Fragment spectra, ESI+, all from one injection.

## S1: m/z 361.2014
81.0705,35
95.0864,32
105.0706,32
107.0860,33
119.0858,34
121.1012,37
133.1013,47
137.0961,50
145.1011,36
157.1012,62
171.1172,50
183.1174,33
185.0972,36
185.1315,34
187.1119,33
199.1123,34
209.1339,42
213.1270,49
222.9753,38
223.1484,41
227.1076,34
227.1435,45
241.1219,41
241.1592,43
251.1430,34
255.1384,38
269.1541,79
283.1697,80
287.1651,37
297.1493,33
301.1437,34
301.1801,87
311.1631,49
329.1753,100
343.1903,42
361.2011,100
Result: Composition C21H29O5+; not identified further. Confidence 0.99. RT 10.1 min.

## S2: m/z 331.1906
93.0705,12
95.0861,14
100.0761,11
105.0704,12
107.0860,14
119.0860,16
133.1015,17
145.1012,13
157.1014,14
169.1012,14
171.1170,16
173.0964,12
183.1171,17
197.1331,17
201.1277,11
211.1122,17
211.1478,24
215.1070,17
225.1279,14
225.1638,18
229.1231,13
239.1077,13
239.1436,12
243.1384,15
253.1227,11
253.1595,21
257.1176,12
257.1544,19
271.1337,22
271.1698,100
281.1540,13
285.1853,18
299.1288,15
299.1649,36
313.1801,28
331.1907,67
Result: Composition C20H27O4+; not identified further. Confidence 1.00. RT 10.1 min.

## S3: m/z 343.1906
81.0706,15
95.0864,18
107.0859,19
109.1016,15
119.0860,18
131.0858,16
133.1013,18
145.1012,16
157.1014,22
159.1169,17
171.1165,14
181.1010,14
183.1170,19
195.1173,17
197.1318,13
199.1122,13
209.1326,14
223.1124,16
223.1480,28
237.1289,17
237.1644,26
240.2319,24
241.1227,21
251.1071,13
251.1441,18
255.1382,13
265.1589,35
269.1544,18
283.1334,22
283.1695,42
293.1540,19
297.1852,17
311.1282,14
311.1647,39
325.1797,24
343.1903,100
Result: Composition C21H27O4+; not identified further. Confidence 0.99. RT 10.1 min.

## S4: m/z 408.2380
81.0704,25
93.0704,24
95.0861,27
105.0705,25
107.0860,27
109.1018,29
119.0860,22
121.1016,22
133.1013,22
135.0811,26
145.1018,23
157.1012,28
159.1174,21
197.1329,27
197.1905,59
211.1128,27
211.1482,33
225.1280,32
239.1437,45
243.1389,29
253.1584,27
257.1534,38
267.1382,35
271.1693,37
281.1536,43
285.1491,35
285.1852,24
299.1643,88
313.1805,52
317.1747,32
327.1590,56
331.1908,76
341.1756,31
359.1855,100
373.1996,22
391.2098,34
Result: Likely formula C22H30O6 ([M+NH4]+, ion C22H34NO6+). Confidence 0.97. RT 10.1 min.

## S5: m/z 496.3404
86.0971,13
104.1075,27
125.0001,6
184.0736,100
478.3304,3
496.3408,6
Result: Lipid: LPC 16:0 (C24H50NO7P, [M+H]+). RT 10.1 min.

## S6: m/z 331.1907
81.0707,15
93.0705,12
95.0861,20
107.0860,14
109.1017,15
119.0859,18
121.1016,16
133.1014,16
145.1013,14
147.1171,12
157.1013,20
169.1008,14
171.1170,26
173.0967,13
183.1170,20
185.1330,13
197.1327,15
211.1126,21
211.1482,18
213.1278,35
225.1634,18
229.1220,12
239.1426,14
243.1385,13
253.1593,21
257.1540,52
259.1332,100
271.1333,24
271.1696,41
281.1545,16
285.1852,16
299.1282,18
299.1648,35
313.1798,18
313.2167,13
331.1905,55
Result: Composition C20H27O4+; not identified further. Confidence 1.00. RT 10.2 min.

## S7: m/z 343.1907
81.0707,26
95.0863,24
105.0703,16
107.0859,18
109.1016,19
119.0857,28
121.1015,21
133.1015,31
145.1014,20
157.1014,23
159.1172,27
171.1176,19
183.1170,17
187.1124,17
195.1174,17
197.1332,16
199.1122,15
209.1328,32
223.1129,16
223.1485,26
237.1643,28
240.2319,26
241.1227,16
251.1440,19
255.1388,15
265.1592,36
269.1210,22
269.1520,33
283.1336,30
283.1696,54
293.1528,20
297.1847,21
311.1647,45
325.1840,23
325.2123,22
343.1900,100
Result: Composition C21H27O4+; not identified further. Confidence 1.00. RT 10.2 min.

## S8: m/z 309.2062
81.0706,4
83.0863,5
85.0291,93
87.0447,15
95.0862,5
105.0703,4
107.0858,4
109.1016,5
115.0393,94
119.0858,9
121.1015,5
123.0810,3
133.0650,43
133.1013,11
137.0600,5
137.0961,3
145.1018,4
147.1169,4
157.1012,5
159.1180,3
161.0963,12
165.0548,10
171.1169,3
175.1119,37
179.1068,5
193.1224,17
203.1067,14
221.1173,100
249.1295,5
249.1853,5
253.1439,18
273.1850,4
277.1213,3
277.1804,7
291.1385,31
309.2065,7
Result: Composition C18H29O4+; not identified further. Confidence 1.00. RT 10.3 min.

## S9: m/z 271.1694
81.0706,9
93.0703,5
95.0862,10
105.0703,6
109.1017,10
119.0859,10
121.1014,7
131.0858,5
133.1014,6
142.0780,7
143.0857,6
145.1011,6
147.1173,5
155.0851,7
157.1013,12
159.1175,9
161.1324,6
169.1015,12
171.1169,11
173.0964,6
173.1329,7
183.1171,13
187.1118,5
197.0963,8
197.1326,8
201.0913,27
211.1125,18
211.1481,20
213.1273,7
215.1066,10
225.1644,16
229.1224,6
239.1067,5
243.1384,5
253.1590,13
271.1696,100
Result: Composition C18H23O2+; not identified further. Confidence 1.00. RT 10.4 min.

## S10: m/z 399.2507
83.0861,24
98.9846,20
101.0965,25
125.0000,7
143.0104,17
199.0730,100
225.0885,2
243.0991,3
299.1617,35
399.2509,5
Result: Best structure, with high confidence: Tri(butoxyethyl)phosphate, CCCCOCCOP(=O)(OCCOCCCC)OCCOCCCC (C18H39O7P, [M+H]+). Likely class: Organic phosphoric acids and derivatives. Confidence 0.90. RT 10.4 min.
Chance of each structure for C18H39O7P [M+H]+: Tri(butoxyethyl)phosphate, CCCCOCCOP(=O)(OCCOCCCC)OCCOCCCC, p=0.90 | other, p=0.10

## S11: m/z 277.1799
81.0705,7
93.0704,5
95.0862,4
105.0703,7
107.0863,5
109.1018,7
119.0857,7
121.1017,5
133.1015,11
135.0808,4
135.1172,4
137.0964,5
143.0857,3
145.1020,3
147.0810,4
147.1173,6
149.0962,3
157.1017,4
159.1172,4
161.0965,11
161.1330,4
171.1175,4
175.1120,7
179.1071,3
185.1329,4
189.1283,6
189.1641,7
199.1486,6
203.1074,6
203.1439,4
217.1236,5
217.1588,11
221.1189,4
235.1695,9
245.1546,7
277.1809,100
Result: Composition C17H25O3+; not identified further. Confidence 0.99. RT 10.5 min.

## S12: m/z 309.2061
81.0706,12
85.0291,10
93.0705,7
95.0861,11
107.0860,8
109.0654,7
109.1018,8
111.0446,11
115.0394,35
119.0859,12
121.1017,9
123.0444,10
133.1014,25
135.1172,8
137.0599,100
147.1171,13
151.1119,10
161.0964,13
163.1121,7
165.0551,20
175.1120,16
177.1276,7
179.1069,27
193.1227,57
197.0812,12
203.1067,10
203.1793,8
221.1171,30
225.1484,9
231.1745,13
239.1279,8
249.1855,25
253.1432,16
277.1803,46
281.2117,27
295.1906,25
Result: Composition C18H29O4+; not identified further. Confidence 1.00. RT 10.6 min.

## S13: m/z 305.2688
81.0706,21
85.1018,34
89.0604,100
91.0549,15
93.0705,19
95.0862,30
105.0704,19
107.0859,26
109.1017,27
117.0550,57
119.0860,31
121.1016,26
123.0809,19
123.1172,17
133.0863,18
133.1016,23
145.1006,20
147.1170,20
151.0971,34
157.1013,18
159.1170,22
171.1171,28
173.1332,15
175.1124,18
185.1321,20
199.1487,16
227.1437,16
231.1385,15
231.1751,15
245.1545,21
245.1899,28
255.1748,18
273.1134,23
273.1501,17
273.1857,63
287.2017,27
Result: Likely formula C17H36O4 ([M+H]+, ion C17H37O4+). Likely class: Organooxygen compounds. Confidence 0.97. RT 10.6 min.
Chance of each structure for C17H36O4 [M+H]+: 2-[2-(2-undecoxyethoxy)ethoxy]ethanol, CCCCCCCCCCCOCCOCCOCCO, p=0.29 | other, p=0.71

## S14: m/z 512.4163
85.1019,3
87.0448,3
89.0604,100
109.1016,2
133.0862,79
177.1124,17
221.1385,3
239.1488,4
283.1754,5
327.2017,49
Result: Likely formula C26H54O8 ([M+NH4]+, ion C26H58NO8+). Likely class: Organooxygen compounds. Confidence 0.96. RT 10.6 min.
Chance of each structure for C26H54O8 [M+NH4]+: Dodecylheptaglycol, CCCCCCCCCCCCOCCOCCOCCOCCOCCOCCOCCO, p=0.30 | CCCCCCCCCCC(C)OCCOCCOCCOCCOCCOCCOCCO (in silico), p=0.05 | other, p=0.65

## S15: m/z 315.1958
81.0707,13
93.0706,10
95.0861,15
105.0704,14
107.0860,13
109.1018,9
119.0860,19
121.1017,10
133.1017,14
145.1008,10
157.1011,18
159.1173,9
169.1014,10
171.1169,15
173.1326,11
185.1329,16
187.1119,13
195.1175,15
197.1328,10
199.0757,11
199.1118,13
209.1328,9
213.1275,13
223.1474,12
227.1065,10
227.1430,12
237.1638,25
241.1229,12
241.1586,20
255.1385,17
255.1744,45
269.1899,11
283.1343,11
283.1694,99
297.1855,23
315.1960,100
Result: Composition C20H27O3+; not identified further. Confidence 0.99. RT 10.6 min.
Chance of each structure for C20H28O4 [M+H-H2O]+: COC12CCC3(C)C(CCC4C5(C)CCCC43OC5=O)(C1)C(=O)C2, p=0.06 | COC(=O)C=C1C=C2CCC3C(C)(C(=O)O)CCCC3(C)C2CC1, p=0.03 | Gibberellin A12, C=C1CC23CC1CCC2C1(C)CCCC(C)(C(=O)O)C1C3C(=O)O, p=0.03 | other, p=0.88

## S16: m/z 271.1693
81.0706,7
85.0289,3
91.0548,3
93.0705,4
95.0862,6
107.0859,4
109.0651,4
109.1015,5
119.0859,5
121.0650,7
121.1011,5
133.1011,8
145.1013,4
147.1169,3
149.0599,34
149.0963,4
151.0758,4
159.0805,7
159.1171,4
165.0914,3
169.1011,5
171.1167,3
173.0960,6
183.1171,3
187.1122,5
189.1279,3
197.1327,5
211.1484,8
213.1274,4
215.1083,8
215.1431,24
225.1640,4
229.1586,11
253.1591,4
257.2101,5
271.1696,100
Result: Composition C18H23O2+; not identified further. Confidence 1.00. RT 10.7 min.

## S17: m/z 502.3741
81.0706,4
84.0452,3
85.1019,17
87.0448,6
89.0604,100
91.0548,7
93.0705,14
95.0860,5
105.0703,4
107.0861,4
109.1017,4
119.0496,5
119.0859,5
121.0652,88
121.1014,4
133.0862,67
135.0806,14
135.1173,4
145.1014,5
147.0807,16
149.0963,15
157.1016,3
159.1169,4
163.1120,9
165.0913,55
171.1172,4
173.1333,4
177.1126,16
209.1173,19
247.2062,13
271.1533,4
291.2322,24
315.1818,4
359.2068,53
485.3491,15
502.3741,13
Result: Composition C27H52NO7+; not identified further. Likely class: Benzene and substituted derivatives. Confidence 1.00. RT 10.7 min.

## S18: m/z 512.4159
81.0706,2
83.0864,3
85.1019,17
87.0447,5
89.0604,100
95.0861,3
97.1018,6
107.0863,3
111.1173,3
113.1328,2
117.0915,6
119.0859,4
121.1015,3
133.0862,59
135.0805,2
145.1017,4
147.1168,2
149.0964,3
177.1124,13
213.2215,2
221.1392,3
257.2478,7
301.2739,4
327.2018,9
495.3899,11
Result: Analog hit: Polidocanol | CCCCCCCCCCCCOCCOCCOCCOCCOCCOCCOCCOCCOCCO | [M+NH4]+ | delta -88.0524 | -C4H8O2. Ion C26H58NO8+, neutral C26H54O8. The link is tentative. RT 10.9 min.

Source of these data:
Source given for the study: environmental samples
Instrument: Q Exactive
Preparation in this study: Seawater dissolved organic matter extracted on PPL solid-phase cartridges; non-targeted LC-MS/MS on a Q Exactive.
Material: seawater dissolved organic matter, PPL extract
Extract: PPL solid-phase extraction
Setting: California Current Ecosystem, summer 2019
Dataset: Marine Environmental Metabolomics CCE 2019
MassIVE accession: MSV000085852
